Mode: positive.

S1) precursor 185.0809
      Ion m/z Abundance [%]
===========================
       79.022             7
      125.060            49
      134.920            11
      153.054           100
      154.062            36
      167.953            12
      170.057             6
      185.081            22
[M+H]+ of C9H12O4. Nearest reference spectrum 3,4,5-Trimethoxyphenol, COc1cc(O)cc(OC)c1OC; the fit is partial, so an isomer is as likely. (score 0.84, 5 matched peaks). It comes off at 1.5 min.
Peak assignments: m/z 125.060 C7H9O2+ loss of C2H4O2; m/z 153.054 C8H9O3+ loss of CH4O; m/z 154.062 C8H10O3+•; m/z 185.081 C9H13O4+ precursor

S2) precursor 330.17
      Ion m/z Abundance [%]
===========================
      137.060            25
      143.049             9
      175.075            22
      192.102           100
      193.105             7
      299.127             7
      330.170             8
Putatively Reticuline (C19H23NO4, [M+H]+): COc1ccc(CC2c3cc(O)c(OC)cc3CCN2C)cc1O. It comes off at 1.7 min.
Peak assignments: m/z 137.060 C8H9O2+ (*Cc1ccc(OC)c(O)c1); m/z 143.049 C10H7O+; m/z 175.075 C11H11O2+; m/z 192.102 C11H14NO2+ (*C1c2cc(O)c(OC)cc2CCN1C); m/z 330.170 C19H24NO4+ precursor

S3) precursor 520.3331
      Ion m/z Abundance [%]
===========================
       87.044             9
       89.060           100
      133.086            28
C22H46O12, seen as [M+NH4]+. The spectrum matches undecaethylene glycol, OCCOCCOCCOCCOCCOCCOCCOCCOCCOCCOCCO (MSI level 2). It comes off at 1.9 min.
Peak assignments: m/z 87.044 C4H7O2+; m/z 89.060 C4H9O2+ (*CCOCCO)

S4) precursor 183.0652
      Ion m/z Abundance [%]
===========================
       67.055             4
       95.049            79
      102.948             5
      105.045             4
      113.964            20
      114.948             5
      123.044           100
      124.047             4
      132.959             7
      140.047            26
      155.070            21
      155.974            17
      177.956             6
Neutral formula C9H10O4 ([M+H]+); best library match Syringaldehyde, SMILES COc1cc(C=O)cc(OC)c1O. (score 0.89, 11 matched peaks). It comes off at 2.0 min.
Peak assignments: m/z 67.055 C5H7+; m/z 95.049 C6H7O+ loss of C3H4O3; m/z 123.044 C7H7O2+ loss of C2H4O2; m/z 140.047 C7H8O3+•; m/z 155.070 C8H11O3+ loss of CO

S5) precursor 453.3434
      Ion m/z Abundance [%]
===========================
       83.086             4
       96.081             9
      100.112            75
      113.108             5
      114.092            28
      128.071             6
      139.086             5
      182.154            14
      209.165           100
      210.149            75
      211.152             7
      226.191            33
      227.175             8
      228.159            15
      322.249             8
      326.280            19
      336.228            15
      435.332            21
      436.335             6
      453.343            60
Not annotated. It comes off at 2.0 min.

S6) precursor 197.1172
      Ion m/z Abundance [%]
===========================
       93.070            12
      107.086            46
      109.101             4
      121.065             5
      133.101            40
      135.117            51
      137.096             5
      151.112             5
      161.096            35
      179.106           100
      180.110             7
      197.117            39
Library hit: Loliolide; C11H16O3; [M+H]+; CC1(C)CC(O)CC2(C)OC(=O)C=C12. It comes off at 2.1 min.
Peak assignments: m/z 93.070 C7H9+; m/z 107.086 C8H11+ loss of C3H6O3; m/z 109.101 C8H13+ loss of C3H4O3; m/z 121.065 C8H9O+ loss of C3H8O2; m/z 137.096 C9H13O+ loss of C2H4O2; m/z 151.112 C10H15O+ loss of CH2O2; m/z 161.096 C11H13O+ loss of 2 H2O; m/z 179.106 C11H15O2+ loss of H2O; m/z 197.117 C11H17O3+ precursor

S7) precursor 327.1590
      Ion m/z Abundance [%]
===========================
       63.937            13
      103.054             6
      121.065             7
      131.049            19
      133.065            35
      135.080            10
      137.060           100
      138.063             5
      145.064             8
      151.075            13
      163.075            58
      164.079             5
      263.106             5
Neutral formula C20H26O6 ([M+H-2H2O]+); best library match Secoisolariciresinol, SMILES COc1cc(CC(CO)C(CO)Cc2ccc(O)c(OC)c2)ccc1O. It comes off at 2.1 min.
Peak assignments: m/z 103.054 C8H7+; m/z 121.065 C8H9O+; m/z 131.049 C9H7O+; m/z 133.065 C9H9O+; m/z 135.080 C9H11O+; m/z 137.060 C8H9O2+ (*Cc1ccc(O)c(OC)c1); m/z 145.064 C10H9O+; m/z 151.075 C9H11O2+; m/z 163.075 C10H11O2+; m/z 263.106 C18H15O2+ loss of C2H8O2

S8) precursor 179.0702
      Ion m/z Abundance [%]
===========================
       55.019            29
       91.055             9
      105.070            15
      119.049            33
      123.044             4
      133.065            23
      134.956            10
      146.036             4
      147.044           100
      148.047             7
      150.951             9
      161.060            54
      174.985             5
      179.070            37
Level 2: Coniferyl aldehyde | C10H10O3 | [M+H]+ | COc1cc(C=CC=O)ccc1O No standard was run, so an isomer is possible. It comes off at 2.3 min.
Peak assignments: m/z 55.019 C3H3O+; m/z 91.055 C7H7+ benzyl/tropylium; m/z 105.070 C8H9+ loss of C2H2O3; m/z 119.049 C8H7O+ loss of C2H4O2; m/z 123.044 C7H7O2+ (*c1ccc(O)c(OC)c1); m/z 133.065 C9H9O+ loss of CH2O2; m/z 147.044 C9H7O2+ coumaroyl acylium; m/z 161.060 C10H9O2+ loss of H2O; m/z 179.070 C10H11O3+ precursor

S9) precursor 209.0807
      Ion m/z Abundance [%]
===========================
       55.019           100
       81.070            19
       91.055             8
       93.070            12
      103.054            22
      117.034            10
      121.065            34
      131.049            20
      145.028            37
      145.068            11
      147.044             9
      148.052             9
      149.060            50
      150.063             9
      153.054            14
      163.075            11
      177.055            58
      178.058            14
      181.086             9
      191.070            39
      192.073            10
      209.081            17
Level 3: C11H12O4 | [M+H]+ | Sinapaldehyde or isomer | COc1cc(C=CC=O)cc(OC)c1O. It comes off at 2.4 min.
Peak assignments: m/z 55.019 C3H3O+; m/z 91.055 C7H7+; m/z 93.070 C7H9+; m/z 103.054 C8H7+; m/z 117.034 C8H5O+ loss of C3H8O3; m/z 121.065 C8H9O+ loss of C3H4O3; m/z 131.049 C9H7O+ loss of C2H6O3; m/z 145.028 C9H5O2+ loss of C2H8O2; m/z 147.044 C9H7O2+ loss of C2H6O2; m/z 149.060 C9H9O2+ loss of C2H4O2; m/z 153.054 C8H9O3+ loss of C3H4O; m/z 177.055 C10H9O3+ loss of CH4O; m/z 191.070 C11H11O3+ loss of H2O; m/z 209.081 C11H13O4+ precursor

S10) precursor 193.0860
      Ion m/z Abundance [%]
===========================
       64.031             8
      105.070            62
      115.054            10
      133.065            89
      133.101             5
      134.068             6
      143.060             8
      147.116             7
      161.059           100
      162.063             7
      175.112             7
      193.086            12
Sinapyl alcohol, C11H14O4, [M+H-H2O]+, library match (level 2). SMILES COc1cc(C=CCO)cc(OC)c1O Regioisomers cannot be ruled out by MS2. It comes off at 3.2 min.
Peak assignments: m/z 105.070 C8H9+ loss of C3H4O3; m/z 115.054 C9H7+ loss of C2H6O3; m/z 133.065 C9H9O+ loss of C2H4O2; m/z 161.059 C10H9O2+ loss of CH4O; m/z 193.086 C11H13O3+ precursor

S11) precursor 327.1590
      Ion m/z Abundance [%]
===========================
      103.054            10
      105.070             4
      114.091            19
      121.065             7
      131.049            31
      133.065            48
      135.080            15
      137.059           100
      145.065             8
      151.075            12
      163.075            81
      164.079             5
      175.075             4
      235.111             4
[M+H-2H2O]+, C20H26O6, COc1cc(CC(CO)C(CO)Cc2ccc(O)c(OC)c2)ccc1O, Secoisolariciresinol [level 2]. It comes off at 3.2 min.
Peak assignments: m/z 103.054 C8H7+; m/z 105.070 C8H9+; m/z 121.065 C8H9O+; m/z 131.049 C9H7O+; m/z 133.065 C9H9O+; m/z 135.080 C9H11O+; m/z 137.059 C8H9O2+ (*Cc1ccc(O)c(OC)c1); m/z 145.065 C10H9O+; m/z 151.075 C9H11O2+; m/z 163.075 C10H11O2+; m/z 175.075 C11H11O2+

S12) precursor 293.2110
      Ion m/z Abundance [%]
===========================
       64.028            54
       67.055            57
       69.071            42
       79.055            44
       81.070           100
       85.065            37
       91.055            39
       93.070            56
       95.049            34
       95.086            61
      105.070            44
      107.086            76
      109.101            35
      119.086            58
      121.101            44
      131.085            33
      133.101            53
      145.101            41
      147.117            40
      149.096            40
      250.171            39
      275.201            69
[M+H-H2O]+ of FA 18:3;O2, C18H30O4; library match, given at the level the spectrum supports. Only the carbons, unsaturation and extra oxygens of the chain are known. It comes off at 3.4 min.
Peak assignments: m/z 67.055 C5H7+; m/z 69.071 C5H9+; m/z 79.055 C6H7+; m/z 81.070 C6H9+; m/z 85.065 C5H9O+; m/z 91.055 C7H7+; m/z 93.070 C7H9+; m/z 95.049 C6H7O+; m/z 95.086 C7H11+; m/z 105.070 C8H9+; m/z 107.086 C8H11+; m/z 109.101 C8H13+; m/z 119.086 C9H11+; m/z 131.085 C10H11+; m/z 145.101 C11H13+; m/z 147.117 C11H15+; m/z 149.096 C10H13O+; m/z 275.201 C18H27O2+ loss of H2O

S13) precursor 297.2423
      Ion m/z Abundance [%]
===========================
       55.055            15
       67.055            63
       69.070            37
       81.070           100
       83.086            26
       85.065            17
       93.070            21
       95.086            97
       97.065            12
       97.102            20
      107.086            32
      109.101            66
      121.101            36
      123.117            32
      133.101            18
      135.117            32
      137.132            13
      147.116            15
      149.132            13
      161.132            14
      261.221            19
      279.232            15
Lipid FA 18:2;O (C18H32O3, [M+H]+), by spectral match. The places of the oxygens and of any double bond are not determined. It comes off at 3.5 min.
Peak assignments: m/z 55.055 C4H7+; m/z 67.055 C5H7+; m/z 69.070 C5H9+; m/z 81.070 C6H9+; m/z 83.086 C6H11+; m/z 85.065 C5H9O+; m/z 93.070 C7H9+; m/z 95.086 C7H11+; m/z 97.065 C6H9O+; m/z 97.102 C7H13+; m/z 107.086 C8H11+; m/z 109.101 C8H13+; m/z 123.117 C9H15+; m/z 137.132 C10H17+; m/z 147.116 C11H15+; m/z 149.132 C11H17+; m/z 161.132 C12H17+; m/z 261.221 C18H29O+ loss of 2 H2O; m/z 279.232 C18H31O2+ loss of H2O

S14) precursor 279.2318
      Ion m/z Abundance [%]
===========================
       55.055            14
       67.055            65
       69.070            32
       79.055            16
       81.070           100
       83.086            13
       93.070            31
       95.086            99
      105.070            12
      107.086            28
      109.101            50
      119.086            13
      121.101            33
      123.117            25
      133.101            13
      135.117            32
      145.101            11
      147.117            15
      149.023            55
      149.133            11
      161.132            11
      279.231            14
[M+H-H2O]+ of FA 18:2;O, C18H32O3; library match, given at the level the spectrum supports. The places of the oxygens and of any double bond are not determined. It comes off at 3.5 min.
Peak assignments: m/z 55.055 C4H7+; m/z 67.055 C5H7+; m/z 69.070 C5H9+; m/z 79.055 C6H7+; m/z 81.070 C6H9+; m/z 83.086 C6H11+; m/z 93.070 C7H9+; m/z 95.086 C7H11+; m/z 105.070 C8H9+; m/z 107.086 C8H11+; m/z 109.101 C8H13+; m/z 119.086 C9H11+; m/z 123.117 C9H15+; m/z 145.101 C11H13+; m/z 147.117 C11H15+; m/z 149.133 C11H17+; m/z 279.231 C18H31O2+ precursor

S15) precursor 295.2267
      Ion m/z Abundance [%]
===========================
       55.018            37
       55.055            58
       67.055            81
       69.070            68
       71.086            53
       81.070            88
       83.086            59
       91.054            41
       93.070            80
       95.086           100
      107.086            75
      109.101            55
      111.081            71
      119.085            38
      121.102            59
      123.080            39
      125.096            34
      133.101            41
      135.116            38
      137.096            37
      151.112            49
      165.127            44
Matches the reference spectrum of FA 18:3;O: C18H30O3, ion [M+H]+. The places of the oxygens and of any double bond are not determined. It comes off at 3.6 min.
Peak assignments: m/z 55.055 C4H7+; m/z 67.055 C5H7+; m/z 69.070 C5H9+; m/z 71.086 C5H11+; m/z 81.070 C6H9+; m/z 83.086 C6H11+; m/z 91.054 C7H7+; m/z 93.070 C7H9+; m/z 95.086 C7H11+; m/z 107.086 C8H11+; m/z 109.101 C8H13+; m/z 119.085 C9H11+; m/z 123.080 C8H11O+; m/z 125.096 C8H13O+; m/z 137.096 C9H13O+; m/z 151.112 C10H15O+; m/z 165.127 C11H17O+

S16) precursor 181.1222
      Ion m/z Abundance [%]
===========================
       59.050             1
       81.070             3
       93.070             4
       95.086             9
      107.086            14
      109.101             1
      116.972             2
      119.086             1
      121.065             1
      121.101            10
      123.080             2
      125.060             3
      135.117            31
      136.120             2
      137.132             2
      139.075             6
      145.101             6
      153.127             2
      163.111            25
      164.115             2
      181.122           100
C11H16O2, seen as [M+H]+. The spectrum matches Dihydroactinidiolide, CC1(C)CCCC2(C)OC(=O)C=C12 (MSI level 2). It comes off at 3.7 min.
Peak assignments: m/z 59.050 C3H7O+; m/z 81.070 C6H9+; m/z 93.070 C7H9+ loss of C4H8O2; m/z 95.086 C7H11+ loss of C4H6O2; m/z 107.086 C8H11+ loss of C3H6O2; m/z 109.101 C8H13+ loss of C3H4O2; m/z 119.086 C9H11+ loss of C2H6O2; m/z 121.065 C8H9O+ loss of C3H8O; m/z 123.080 C8H11O+ loss of C3H6O; m/z 125.060 C7H9O2+ loss of C4H8; m/z 137.132 C10H17+ loss of CO2; m/z 139.075 C8H11O2+ loss of C3H6; m/z 145.101 C11H13+ loss of 2 H2O; m/z 153.127 C10H17O+ loss of CO; m/z 163.111 C11H15O+ loss of H2O; m/z 181.122 C11H17O2+ precursor

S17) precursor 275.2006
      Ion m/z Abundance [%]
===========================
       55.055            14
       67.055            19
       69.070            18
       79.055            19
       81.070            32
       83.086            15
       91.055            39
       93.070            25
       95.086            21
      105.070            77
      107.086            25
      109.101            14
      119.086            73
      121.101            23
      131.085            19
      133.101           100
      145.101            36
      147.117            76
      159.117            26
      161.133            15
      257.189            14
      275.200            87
FA 18:4;O, C18H28O3, [M+H-H2O]+ (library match). It comes off at 4.0 min.
Peak assignments: m/z 55.055 C4H7+; m/z 67.055 C5H7+; m/z 69.070 C5H9+; m/z 79.055 C6H7+; m/z 81.070 C6H9+; m/z 83.086 C6H11+; m/z 91.055 C7H7+; m/z 93.070 C7H9+; m/z 95.086 C7H11+; m/z 105.070 C8H9+; m/z 107.086 C8H11+; m/z 109.101 C8H13+; m/z 119.086 C9H11+; m/z 131.085 C10H11+; m/z 145.101 C11H13+; m/z 147.117 C11H15+; m/z 159.117 C12H15+; m/z 161.133 C12H17+; m/z 275.200 C18H27O2+ precursor

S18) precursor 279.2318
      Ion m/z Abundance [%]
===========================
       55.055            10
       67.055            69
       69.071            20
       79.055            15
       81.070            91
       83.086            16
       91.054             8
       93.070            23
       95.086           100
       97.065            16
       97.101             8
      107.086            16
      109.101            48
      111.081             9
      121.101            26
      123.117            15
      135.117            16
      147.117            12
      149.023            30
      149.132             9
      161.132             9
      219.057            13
[M+H-H2O]+ of FA 18:2;O, C18H32O3; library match, given at the level the spectrum supports. It comes off at 4.0 min.
Peak assignments: m/z 55.055 C4H7+; m/z 67.055 C5H7+; m/z 69.071 C5H9+; m/z 79.055 C6H7+; m/z 81.070 C6H9+; m/z 83.086 C6H11+; m/z 91.054 C7H7+; m/z 93.070 C7H9+; m/z 95.086 C7H11+; m/z 97.065 C6H9O+; m/z 97.101 C7H13+; m/z 107.086 C8H11+; m/z 109.101 C8H13+; m/z 111.081 C7H11O+; m/z 123.117 C9H15+; m/z 147.117 C11H15+; m/z 149.132 C11H17+

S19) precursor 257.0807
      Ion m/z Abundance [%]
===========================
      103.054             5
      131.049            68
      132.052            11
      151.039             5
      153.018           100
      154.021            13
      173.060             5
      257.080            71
Level 2: Pinocembrin | C15H12O4 | [M+H]+ | O=C1CC(c2ccccc2)Oc2cc(O)cc(O)c21 A positional isomer or stereoisomer could give the same spectrum. It comes off at 4.2 min.
Peak assignments: m/z 103.054 C8H7+; m/z 131.049 C9H7O+; m/z 151.039 C8H7O3+; m/z 153.018 C7H5O4+; m/z 173.060 C11H9O2+ loss of C4H4O2; m/z 257.080 C15H13O4+ precursor

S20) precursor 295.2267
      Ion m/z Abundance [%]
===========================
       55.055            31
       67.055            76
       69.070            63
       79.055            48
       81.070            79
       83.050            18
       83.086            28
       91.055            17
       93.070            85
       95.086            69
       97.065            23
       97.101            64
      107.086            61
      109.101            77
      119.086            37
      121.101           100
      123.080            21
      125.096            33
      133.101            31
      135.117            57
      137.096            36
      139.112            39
Level 3: C18H30O3 | [M+H]+ | FA 18:3;O or isomer. It comes off at 4.3 min.
Peak assignments: m/z 55.055 C4H7+; m/z 67.055 C5H7+; m/z 69.070 C5H9+; m/z 79.055 C6H7+; m/z 81.070 C6H9+; m/z 83.050 C5H7O+; m/z 83.086 C6H11+; m/z 91.055 C7H7+; m/z 93.070 C7H9+; m/z 95.086 C7H11+; m/z 97.065 C6H9O+; m/z 97.101 C7H13+; m/z 107.086 C8H11+; m/z 109.101 C8H13+; m/z 119.086 C9H11+; m/z 123.080 C8H11O+; m/z 125.096 C8H13O+; m/z 137.096 C9H13O+

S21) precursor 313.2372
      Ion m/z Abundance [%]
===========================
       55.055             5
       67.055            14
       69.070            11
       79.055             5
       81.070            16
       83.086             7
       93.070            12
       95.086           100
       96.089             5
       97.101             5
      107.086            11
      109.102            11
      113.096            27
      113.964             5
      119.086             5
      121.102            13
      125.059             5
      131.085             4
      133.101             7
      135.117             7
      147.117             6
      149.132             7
Tentative: FA 18:2;O2 (C18H32O4, [M+H]+). Only the carbons, unsaturation and extra oxygens of the chain are known. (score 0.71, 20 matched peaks). It comes off at 4.6 min.
Peak assignments: m/z 55.055 C4H7+; m/z 67.055 C5H7+; m/z 69.070 C5H9+; m/z 81.070 C6H9+; m/z 83.086 C6H11+; m/z 93.070 C7H9+; m/z 95.086 C7H11+; m/z 107.086 C8H11+; m/z 109.102 C8H13+; m/z 131.085 C10H11+; m/z 147.117 C11H15+; m/z 149.132 C11H17+

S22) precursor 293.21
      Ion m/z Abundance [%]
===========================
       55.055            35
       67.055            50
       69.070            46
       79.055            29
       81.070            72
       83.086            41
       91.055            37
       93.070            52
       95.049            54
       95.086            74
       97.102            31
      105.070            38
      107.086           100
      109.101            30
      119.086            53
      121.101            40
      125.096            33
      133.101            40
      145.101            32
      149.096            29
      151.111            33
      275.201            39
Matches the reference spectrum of FA 18:3;O2: C18H30O4, ion [M+H-H2O]+. It comes off at 4.6 min.
Peak assignments: m/z 55.055 C4H7+; m/z 67.055 C5H7+; m/z 69.070 C5H9+; m/z 79.055 C6H7+; m/z 81.070 C6H9+; m/z 83.086 C6H11+; m/z 91.055 C7H7+; m/z 93.070 C7H9+; m/z 95.049 C6H7O+; m/z 95.086 C7H11+; m/z 97.102 C7H13+; m/z 105.070 C8H9+; m/z 107.086 C8H11+; m/z 109.101 C8H13+; m/z 119.086 C9H11+; m/z 125.096 C8H13O+; m/z 145.101 C11H13+; m/z 149.096 C10H13O+; m/z 151.111 C10H15O+; m/z 275.201 C18H27O2+ loss of H2O

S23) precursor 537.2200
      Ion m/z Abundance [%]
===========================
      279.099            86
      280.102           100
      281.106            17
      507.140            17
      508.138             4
No confident match or formula. It comes off at 4.7 min.

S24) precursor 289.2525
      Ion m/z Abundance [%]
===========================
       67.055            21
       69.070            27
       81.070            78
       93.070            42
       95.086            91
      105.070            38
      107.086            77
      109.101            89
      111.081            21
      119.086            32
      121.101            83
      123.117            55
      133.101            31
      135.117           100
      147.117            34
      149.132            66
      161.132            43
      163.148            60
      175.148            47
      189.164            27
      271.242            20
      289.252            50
C20H34O2, seen as [M+H-H2O]+: FA 20:3. It comes off at 4.8 min.
Peak assignments: m/z 67.055 C5H7+; m/z 69.070 C5H9+; m/z 81.070 C6H9+; m/z 93.070 C7H9+; m/z 95.086 C7H11+; m/z 105.070 C8H9+; m/z 107.086 C8H11+; m/z 109.101 C8H13+; m/z 119.086 C9H11+; m/z 123.117 C9H15+; m/z 147.117 C11H15+; m/z 149.132 C11H17+; m/z 161.132 C12H17+; m/z 163.148 C12H19+; m/z 175.148 C13H19+; m/z 189.164 C14H21+; m/z 271.242 C20H31+ loss of H2O; m/z 289.252 C20H33O+ precursor

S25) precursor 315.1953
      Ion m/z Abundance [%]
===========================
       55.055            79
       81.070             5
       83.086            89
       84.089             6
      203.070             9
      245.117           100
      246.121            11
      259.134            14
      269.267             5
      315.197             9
Unassigned. It comes off at 5.1 min.

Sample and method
Sample origin: Euphorbiaceae
MS platform: Q-Exactive Plus
Preparation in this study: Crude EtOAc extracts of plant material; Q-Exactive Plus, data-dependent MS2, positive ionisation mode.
Method: Q-Exactive Plus, ddMS2, positive mode
Material: plant crude extract
Setting: New Caledonia
Extract: ethyl acetate
Dataset: New Caledonian Euphorbiaceae part1
Keywords: euphorbiaceae, new-caledonia
